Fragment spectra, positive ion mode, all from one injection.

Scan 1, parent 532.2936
[126.023   38 C2H8NO3S+; 183.116   9 C14H15+; 195.119   8; 197.128   8; 208.064   100 C7H14NO4S+; 209.071   9; 209.131   11 C16H17+; 210.060   9; 211.151   27 C13H23S+; 227.149   9 C13H23OS+; 243.177   11; 252.191   12; 253.130   7 C10H21O7+; 253.159   18 C18H21O+; 267.177   8; 317.225   15 C24H29+; 335.235   92 C24H31O+ (loss of C2H15NO7S); 336.237   19; 353.244   24 C24H33O2+ (loss of C2H13NO6S); 460.247   38; 461.248   12; 478.263   10 C26H40NO5S+ (loss of 3 H2O)]
ID: Composition C26H46NO8S+; not identified further. Class: Steroids and steroid derivatives. Confidence 1.00. tR 3.6 min.

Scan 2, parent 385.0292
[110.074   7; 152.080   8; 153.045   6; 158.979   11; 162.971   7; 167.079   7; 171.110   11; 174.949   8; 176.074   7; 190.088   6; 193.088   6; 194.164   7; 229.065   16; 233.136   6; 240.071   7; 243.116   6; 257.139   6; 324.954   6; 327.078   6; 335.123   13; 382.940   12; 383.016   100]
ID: No annotation. tR 3.8 min.

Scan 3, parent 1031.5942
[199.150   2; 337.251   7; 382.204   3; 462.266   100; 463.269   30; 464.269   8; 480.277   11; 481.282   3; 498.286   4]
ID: Composition C52H91N2O14S2+; not identified further. Class: Steroids and steroid derivatives. Confidence 1.00. tR 3.9 min.
Chance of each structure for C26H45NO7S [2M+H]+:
Taurocholic acid, CC(CCC(=O)NCCS(=O)(=O)O)C1CCC2C3C(O)CC4CC(O)CCC4(C)C3CC(O)C12C: 0.30
CC1CC(O)CC2CC(O)C3C(CC(O)C4(C)C(C(C)CCC(=O)NCCS(=O)(=O)O)CCC34)C12: 0.03
other: 0.67

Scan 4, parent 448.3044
[105.074   21; 107.088   20; 133.100   33 C10H13+; 145.104   32; 147.119   48 C11H15+; 158.085   42; 159.120   47; 161.135   48; 173.135   23 C13H17+; 175.113   28 C12H15O+; 175.148   23 C13H19+; 185.134   23 C14H17+; 189.127   22 C13H17O+; 197.130   21; 199.150   73 C15H19+; 209.132   36 C16H17+; 213.166   39 C16H21+; 223.153   20 C10H23O5+; 229.159   24 C16H21O+; 319.235   49; 337.252   100 C24H33O+ (loss of C2H9NO4); 412.281   65 C26H38NO3+ (loss of 2 H2O)]
ID: Composition C26H42NO5+; not identified further. Class: Steroids and steroid derivatives. Confidence 1.00. tR 4.0 min.

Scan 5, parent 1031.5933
[208.065   10 C7H14NO4S+; 337.251   16; 338.254   4; 462.265   100; 463.269   30; 464.267   8; 480.276   20; 481.280   6; 498.286   31; 499.291   9; 500.288   2; 516.297   56; 517.301   16; 518.298   4; 1031.593   6 precursor]
ID: Composition C52H91N2O14S2+; not identified further. Confidence 1.00. tR 4.3 min.

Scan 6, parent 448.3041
[107.089   25; 119.088   25 C9H11+; 133.102   31 C10H13+; 145.103   26 C11H13+; 147.119   43 C11H15+; 149.134   28 C11H17+; 159.119   35 C12H15+; 161.135   49 C12H17+; 173.134   23 C13H17+; 174.076   26 C7H12NO4+; 175.149   36 C13H19+; 187.149   29 C14H19+; 189.165   33 C14H21+; 199.149   29 C15H19+; 201.164   100 C15H21+; 213.164   34 C16H21+; 215.180   51 C16H23+; 255.213   54 C19H27+ (loss of C7H15NO5); 309.258   46 C23H33+ (loss of C3H9NO5); 337.250   54 C24H33O+ (loss of C2H9NO4); 412.286   29 C26H38NO3+ (loss of 2 H2O); 430.293   46 C26H40NO4+ (loss of H2O)]
ID: Composition C26H42NO5+; not identified further. Class: Steroids and steroid derivatives. Confidence 0.95. tR 4.6 min.

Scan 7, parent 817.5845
[213.165   5 C16H21+; 255.212   8 C19H27+; 337.251   12 C24H33O+; 338.253   3; 354.275   2; 355.261   100 C24H35O2+; 356.264   24; 357.273   5; 373.273   38 C24H37O3+; 374.277   11; 412.281   9]
ID: Composition C48H81O10+; not identified further. Class: Steroids and steroid derivatives. Confidence 1.00. tR 4.9 min.
Chance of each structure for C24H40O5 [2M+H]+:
cholic acid, CC(CCC(=O)O)C1CCC2C3C(O)CC4CC(O)CCC4(C)C3CC(O)C12C: 0.30
other: 0.70

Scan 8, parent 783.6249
[161.137   2; 175.151   4; 180.139   4; 189.166   3; 194.156   3; 201.164   6 C15H21+; 215.177   2; 220.171   2; 321.256   6; 322.256   3; 339.267   23; 340.272   5; 353.245   2; 356.292   100; 357.296   28; 358.300   4; 374.302   15; 375.310   5 C21H43O5+; 393.222   6; 414.305   2]
ID: Composition C48H83N2O6+; not identified further. Class: Steroids and steroid derivatives. Confidence 0.94. tR 5.1 min.
Chance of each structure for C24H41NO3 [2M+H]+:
CC(CCC(N)=O)C1CCC2C3CC(O)C4CC(O)CCC4(C)C3CCC12C (in silico): 0.17
CC(CCC(N)=O)C1CCC2C3C(O)CC4CC(O)CCC4(C)C3CCC12C: 0.14
other: 0.69

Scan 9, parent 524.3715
[104.108   51 C5H14NO+; 107.088   17; 124.041   91 C6H6NO2+; 147.121   23; 159.115   24 C12H15+; 161.136   21; 173.135   26; 184.073   32 C5H15NO4P+; 201.165   15 C15H21+; 214.143   16 C11H20NO3+; 241.195   17 C18H25+; 253.189   17; 254.203   43; 255.211   100 C19H27+; 256.213   22; 365.318   52 C20H46O3P+ (loss of C6H9NO4); 366.321   16; 427.315   80 C21H48O6P+ (loss of C5H7NO); 428.319   18; 445.333   25; 506.356   21 C26H53NO6P+ (loss of H2O); 524.372   62 precursor]
ID: lysophosphatidylcholine; LPC 18:0; C26H54NO7P; [M+H]+. tR 5.2 min.

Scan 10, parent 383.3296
[109.104   16; 133.101   16 C10H13+; 145.102   20 C11H13+; 147.116   18 C11H15+; 159.120   33; 161.135   16; 171.116   20 C13H15+; 173.133   25 C13H17+; 185.133   16 C14H17+ (loss of C13H26O); 199.149   38 C15H19+ (loss of C12H24O); 201.165   29 C15H21+ (loss of C12H22O); 213.166   42 C16H21+ (loss of C11H22O); 215.178   21 C16H23+ (loss of C11H20O); 227.179   30 C17H23+ (loss of C10H20O); 239.178   30 C18H23+ (loss of C9H20O); 253.198   29 C19H25+ (loss of C8H18O); 254.201   28; 255.211   42 C19H27+ (loss of C8H16O); 281.224   47 C21H29+ (loss of C6H14O); 282.225   17; 365.318   100 C27H41+ (loss of H2O); 366.322   20]
ID: Composition C27H43O+; not identified further. Possibly formed in the source. Confidence 1.00. tR 5.3 min.

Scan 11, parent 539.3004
[136.065   4; 161.134   3 C12H17+; 215.183   3 C13H27S+; 365.320   3; 384.338   2; 439.310   6; 440.309   2; 441.333   100 C27H46NaO3+ (loss of H2O4S); 442.224   3; 442.263   3; 442.337   28; 443.335   3; 459.344   27 C27H48NaO4+ (loss of SO3); 460.347   11]
ID: Level 3: related to the [M+Na]+ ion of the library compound, CC(CCC(CCO)OS(=O)(=O)O)C1CCC2C3C(O)CC4CC(O)CCC4(C)C3CC(O)C12C, with +CH2 -O (-1.9793 Da). So [M+Na]+ of C27H48O7S. Treat the relationship as a lead only. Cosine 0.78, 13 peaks. tR 5.3 min.

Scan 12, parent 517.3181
[109.104   14; 135.118   14 C10H15+; 145.102   14 C11H13+; 147.119   23 C8H19S+; 159.119   17; 161.135   27 C9H21S+; 163.149   14; 173.134   14 C13H17+; 175.150   23; 189.166   18; 201.163   24 C15H21+; 203.181   20; 213.165   24 C16H21+; 215.180   29 C16H23+; 255.210   30 C19H27+; 365.320   85 C24H45S+ (loss of C3H4O7); 366.321   31; 383.329   100; 384.333   26; 401.337   25; 463.285   99 C27H43O4S+ (loss of 3 H2O); 464.289   25]
ID: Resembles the [M+H]+ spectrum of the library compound (CC(CCCC(C)(O)COS(=O)(=O)O)C1CCC2C3C(O)CC4CC(O)CCC4(C)C3CC(O)C12C, m/z 533.3143); the precursor differs by -O. Formula C27H48O7S, [M+H]+. Suggests one oxygen fewer (a deoxy form). The link is tentative. tR 5.4 min.

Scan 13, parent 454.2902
[95.088   4; 145.098   4; 147.119   5 C11H15+; 149.134   4; 155.013   8; 158.084   5; 161.134   4; 173.021   4; 189.167   4; 202.168   4; 213.168   4; 215.182   4; 239.232   5; 282.277   21 C18H36NO+ (loss of C3H9O6P); 283.284   4; 313.271   100 C19H37O3+ (loss of C2H8NO4P); 314.273   23; 315.279   6; 381.310   8; 382.315   4; 399.324   6; 452.359   5]
ID: Lipid: LPE 16:0 (C21H44NO7P, [M+H]+). The spectrum gives chain length, not branching or attachment site. tR 5.9 min.

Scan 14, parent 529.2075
[105.036   6; 117.071   6 C9H9+; 122.061   3 C7H8NO+; 142.062   2; 238.122   53; 239.126   9; 260.104   13 C16H15NNaO+; 261.110   4; 292.093   100 C16H15NNaO3+; 293.096   17; 529.208   12 precursor]
ID: Formula C32H30N2O4, ion [M+Na]+. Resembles Asperphenamate (O=C(NC(COC(=O)C(Cc1ccccc1)NC(=O)c1ccccc1)Cc1ccccc1)c1ccccc1) but not peak for peak; possibly an isomer. Compound class: Organic acids and derivatives > Carboxylic acids and derivatives. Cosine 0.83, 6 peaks. tR 6.0 min.

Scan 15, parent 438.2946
[155.013   5; 266.283   100 C18H36N+ (loss of C3H9O6P); 267.285   20; 268.296   2; 284.292   26 C18H38NO+ (loss of C3H7O5P); 285.292   3; 364.259   5 C18H39NO4P+ (loss of C3H6O2); 420.283   2; 438.294   5 precursor]
ID: Level 3: C21H44NO6P | [M+H]+ | LPE O-16:1 or isomer. Belongs to ether lysophosphatidylethanolamine. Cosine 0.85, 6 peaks. tR 6.0 min.

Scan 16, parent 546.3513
[104.110   29; 105.114   2; 146.983   22; 341.303   22 C21H41O3+; 342.306   6; 443.252   3; 487.277   100 C23H45NaO7P+ (loss of C3H9N); 488.280   27; 489.284   4; 546.350   11 precursor]
ID: [M+Na]+ of LPC 18:0, C26H54NO7P; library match, given at the level the spectrum supports. Belongs to lysophosphatidylcholine. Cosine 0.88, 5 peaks. tR 6.4 min.

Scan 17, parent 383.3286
[107.087   10 C8H11+; 133.100   15 C10H13+; 145.104   13; 147.117   31 C11H15+; 149.136   7; 159.117   19 C12H15+; 161.132   20 C12H17+; 173.133   14 C13H17+; 185.134   11 C14H17+ (loss of C13H26O); 187.152   10; 199.150   13 C15H19+ (loss of C12H24O); 201.163   12 C15H21+ (loss of C12H22O); 211.150   8 C16H19+ (loss of C11H24O); 213.163   19 C16H21+ (loss of C11H22O); 215.185   10; 239.181   21 C18H23+ (loss of C9H20O); 253.195   25 C19H25+ (loss of C8H18O); 254.201   79; 255.209   100 C19H27+ (loss of C8H16O); 256.213   11; 257.223   9; 365.319   21 C27H41+ (loss of H2O)]
ID: Composition C27H43O+; not identified further. Class: Steroids and steroid derivatives. Confidence 1.00. tR 6.4 min.

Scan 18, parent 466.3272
[155.012   6; 294.314   100 C20H40N+ (loss of C3H9O6P); 295.318   20; 312.325   23 C20H42NO+ (loss of C3H7O5P); 313.330   6; 392.288   5; 448.315   4; 463.301   10; 464.304   7; 466.325   5 precursor]
ID: C23H49NO6P+; most likely C23H48NO6P as [M+H]+. No structure assigned. Class: Glycerophospholipids. Confidence 0.98. tR 6.6 min.
Chance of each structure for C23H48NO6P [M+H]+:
CCCCCCCCC=CCCCCCCCCNCCOP(=O)(O)OCC(O)CO (in silico): 0.09
other: 0.91

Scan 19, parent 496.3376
[104.112   23; 158.109   6; 184.073   100 C5H15NO4P+; 184.114   11 C13H14N+; 185.080   8; 186.093   6 C12H12NO+; 193.085   6 C11H13O3+; 199.026   6; 201.139   7; 229.052   5; 254.160   5; 310.185   5; 313.275   9 C19H37O3+ (loss of C5H14NO4P); 336.284   6; 437.258   5; 493.354   5; 493.388   7; 494.244   7; 494.278   19; 494.349   9; 494.413   12; 496.345   18 precursor]
ID: Composition C24H51NO7P+; not identified further. Class: Glycerophospholipids. Confidence 0.95. tR 6.8 min.

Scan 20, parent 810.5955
[146.984   100 C4H4O4P+; 147.990   4; 164.996   6; 184.074   77; 185.077   7; 265.249   3; 467.254   5 C23H41NaO6P+; 469.273   3; 603.539   3; 605.545   28; 606.549   15; 607.565   5; 625.518   4; 627.531   62; 628.535   24; 629.535   5; 749.520   3; 751.525   52 C41H77NaO8P+ (loss of C3H9N); 752.530   20; 753.529   6; 808.588   4; 810.599   53 precursor]
ID: Composition C44H86NNaO8P+; not identified further. Class: Glycerophospholipids. Confidence 0.95. tR 7.5 min.

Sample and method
Source given for the study: animalia
Instrument: maXis
Preparation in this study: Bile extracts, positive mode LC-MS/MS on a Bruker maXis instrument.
Method: positive mode LC-MS/MS, maXis
Material: bile
Study: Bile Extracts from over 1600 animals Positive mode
Tags: Bile Acids, Animals, Bile Salts
MassIVE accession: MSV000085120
